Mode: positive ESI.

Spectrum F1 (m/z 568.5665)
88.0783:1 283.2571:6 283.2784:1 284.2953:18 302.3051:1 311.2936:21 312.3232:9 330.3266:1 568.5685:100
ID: Composition C36H74NO3+; not identified further. (p = 0.99). RT = 36.3 min.
Annotated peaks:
- m/z 284.2953 C18H38NO+
- m/z 302.3051 C18H40NO2+
- m/z 311.2936 C20H39O2+
- m/z 568.5685 C36H74NO3+ (precursor)

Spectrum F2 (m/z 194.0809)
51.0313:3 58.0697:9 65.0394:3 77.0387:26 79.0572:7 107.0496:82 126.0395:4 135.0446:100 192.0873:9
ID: Composition C10H12NO3+; not identified further. (p = 1.00). RT = 40.0 min.
Annotated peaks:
- m/z 77.0387 C6H5+ loss of C4H7NO3
- m/z 107.0496 C7H7O+ loss of C3H5NO2
- m/z 135.0446 C8H7O2+ loss of C2H5NO

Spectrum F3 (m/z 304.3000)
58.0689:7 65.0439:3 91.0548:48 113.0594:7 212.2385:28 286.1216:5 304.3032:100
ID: Benzododecinium, CCCCCCCCCCCC[N+](C)(C)Cc1ccccc1 or a close isomer (C21H38N, [M]+). Class: Benzene and substituted derivatives. (p = 0.96). RT = 34.9 min.
Possible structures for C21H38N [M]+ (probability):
- Benzododecinium, CCCCCCCCCCCC[N+](C)(C)Cc1ccccc1, p=48%
- something else, p=52%
Annotated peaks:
- m/z 91.0548 C7H7+
- m/z 212.2385 C14H30N+ loss of C7H8
- m/z 304.3032 C21H38N+ (precursor)

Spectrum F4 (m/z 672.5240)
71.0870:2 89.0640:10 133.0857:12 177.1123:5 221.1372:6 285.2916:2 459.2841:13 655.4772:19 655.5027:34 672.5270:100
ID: C34H74NO11+; most likely C34H70O11 as [M+NH4]+. No structure assigned. (p = 0.93). RT = 34.2 min.
Possible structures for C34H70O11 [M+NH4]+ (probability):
- CCCCCCCCCCCCCCOCCOCCOCCOCCOCCOCCOCCOCCOCCOCCO, p=36%
- something else, p=64%
Annotated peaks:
- m/z 133.0857 C6H13O3+
- m/z 177.1123 C8H17O4+
- m/z 459.2841 C20H43O11+
- m/z 655.5027 C34H71O11+ loss of NH3
- m/z 672.5270 C34H74NO11+ (precursor)

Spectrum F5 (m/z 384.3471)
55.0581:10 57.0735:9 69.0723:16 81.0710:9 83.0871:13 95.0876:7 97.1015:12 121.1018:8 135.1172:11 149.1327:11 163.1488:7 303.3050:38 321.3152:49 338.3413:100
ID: C23H46NO3+; most likely C23H45NO3 as [M+H]+. No structure assigned. (p = 0.96). RT = 34.5 min.
Annotated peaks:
- m/z 81.0710 C6H9+
- m/z 97.1015 C7H13+
- m/z 121.1018 C9H13+
- m/z 135.1172 C10H15+
- m/z 149.1327 C11H17+
- m/z 163.1488 C12H19+
- m/z 303.3050 C22H39+ loss of CH7NO3
- m/z 321.3152 C22H41O+ loss of CH5NO2
- m/z 338.3413 C22H44NO+ loss of CH2O2

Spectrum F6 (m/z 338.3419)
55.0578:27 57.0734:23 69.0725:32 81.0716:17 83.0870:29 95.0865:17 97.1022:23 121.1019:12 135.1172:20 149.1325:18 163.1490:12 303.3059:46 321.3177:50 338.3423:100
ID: Composition C22H44NO+; not identified further. (p = 1.00). RT = 36.4 min.
Annotated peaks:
- m/z 95.0865 C7H11+
- m/z 97.1022 C7H13+
- m/z 121.1019 C9H13+
- m/z 135.1172 C10H15+
- m/z 149.1325 C11H17+ loss of C11H27NO
- m/z 163.1490 C12H19+ loss of C10H25NO
- m/z 303.3059 C22H39+ loss of H2O + NH3
- m/z 321.3177 C22H41O+ loss of NH3
- m/z 338.3423 C22H44NO+ (precursor)

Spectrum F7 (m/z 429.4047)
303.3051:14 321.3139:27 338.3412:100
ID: Composition C25H53N2O3+; not identified further. (p = 0.97). RT = 34.5 min.
Annotated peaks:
- m/z 303.3051 C22H39+ loss of C3H14N2O3
- m/z 321.3139 C22H41O+ loss of C3H12N2O2
- m/z 338.3412 C22H44NO+ loss of C3H9NO2

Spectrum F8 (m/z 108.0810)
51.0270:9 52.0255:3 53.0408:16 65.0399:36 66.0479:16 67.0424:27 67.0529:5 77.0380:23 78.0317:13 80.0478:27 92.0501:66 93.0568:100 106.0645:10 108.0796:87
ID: C7H10N+; most likely C7H9N as [M+H]+. No structure assigned. (p = 0.92). RT = 36.7 min.
Annotated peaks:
- m/z 65.0399 C5H5+ loss of C2H5N
- m/z 77.0380 C6H5+ loss of CH5N
- m/z 92.0501 C6H6N+ loss of CH4
- m/z 93.0568 C6H7N+•

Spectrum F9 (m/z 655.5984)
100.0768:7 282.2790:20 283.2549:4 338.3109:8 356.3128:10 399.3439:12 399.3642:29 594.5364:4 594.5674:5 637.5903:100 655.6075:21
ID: C39H79N2O5+; most likely C39H78N2O5 as [M+H]+. No structure assigned. (p = 0.97). RT = 37.7 min.
Possible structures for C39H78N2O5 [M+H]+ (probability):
- CCCCCCCCCCCCCCCC(=O)N(CCO)CC(O)CN(CCO)C(=O)CCCCCCCCCCCCCCC, p=47%
- CCCCCCCCCCCCCCCC(=O)N(CCO)C(C(C)O)N(CCO)C(=O)CCCCCCCCCCCCCCC, p=13%
- something else, p=40%
Annotated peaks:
- m/z 100.0768 C5H10NO+
- m/z 282.2790 C18H36NO+
- m/z 637.5903 C39H77N2O4+ loss of H2O
- m/z 655.6075 C39H79N2O5+ (precursor)

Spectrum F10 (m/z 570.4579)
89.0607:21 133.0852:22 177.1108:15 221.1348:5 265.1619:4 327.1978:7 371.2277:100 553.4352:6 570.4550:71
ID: C29H64NO9+; most likely C29H60O9 as [M+NH4]+. No structure assigned. (p = 0.96). RT = 33.0 min.
Possible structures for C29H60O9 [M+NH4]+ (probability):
- CCCCCCCCCCCC(C)OCCOCCOCCOCCOCCOCCOCCOCCO, p=23%
- CCCCCCCCCCCCCOCCOCCOCCOCCOCCOCCOCCOCCO, p=6%
- CCCCCCC(CCCCCC)OCCOCCOCCOCCOCCOCCOCCOCCO (in silico), p=3%
- something else, p=68%
Annotated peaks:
- m/z 89.0607 C4H9O2+
- m/z 133.0852 C6H13O3+
- m/z 371.2277 C16H35O9+ loss of C13H29N
- m/z 553.4352 C29H61O9+ loss of NH3
- m/z 570.4550 C29H64NO9+ (precursor)

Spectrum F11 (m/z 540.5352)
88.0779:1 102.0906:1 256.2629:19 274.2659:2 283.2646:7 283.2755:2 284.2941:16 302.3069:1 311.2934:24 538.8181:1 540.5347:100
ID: Composition C34H70NO3+; not identified further. (p = 0.99). RT = 35.2 min.
Annotated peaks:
- m/z 256.2629 C16H34NO+
- m/z 283.2646 C18H35O2+
- m/z 284.2941 C18H38NO+
- m/z 302.3069 C18H40NO2+
- m/z 311.2934 C20H39O2+
- m/z 540.5347 C34H70NO3+ (precursor)

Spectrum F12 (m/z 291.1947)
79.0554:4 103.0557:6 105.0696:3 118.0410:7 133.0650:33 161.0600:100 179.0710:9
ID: Level 2: Octinoxate | C18H26O3 | [M+H]+ | CCCCC(CC)COC(=O)C=Cc1ccc(OC)cc1 Stereochemistry is not determined. RT = 33.4 min.
Annotated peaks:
- m/z 79.0554 C6H7+
- m/z 103.0557 C8H7+ loss of C10H20O3
- m/z 105.0696 C8H9+ loss of C10H18O3
- m/z 133.0650 C9H9O+ from *C=Cc1ccc(OC)cc1
- m/z 161.0600 C10H9O2+ from *C(=O)C=Cc1ccc(OC)cc1
- m/z 179.0710 C10H11O3+ from *OC(=O)C=Cc1ccc(OC)cc1

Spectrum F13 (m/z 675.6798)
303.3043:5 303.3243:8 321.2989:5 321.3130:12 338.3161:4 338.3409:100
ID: Composition C44H87N2O2+; not identified further. (p = 0.98). RT = 36.4 min.
Annotated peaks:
- m/z 303.3043 C22H39+
- m/z 338.3409 C22H44NO+

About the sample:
Source given for the study: vinegar
Instrument: Agilent 5977B,  TripleTOF5600
This injection: material: commercial vinegar
Dataset: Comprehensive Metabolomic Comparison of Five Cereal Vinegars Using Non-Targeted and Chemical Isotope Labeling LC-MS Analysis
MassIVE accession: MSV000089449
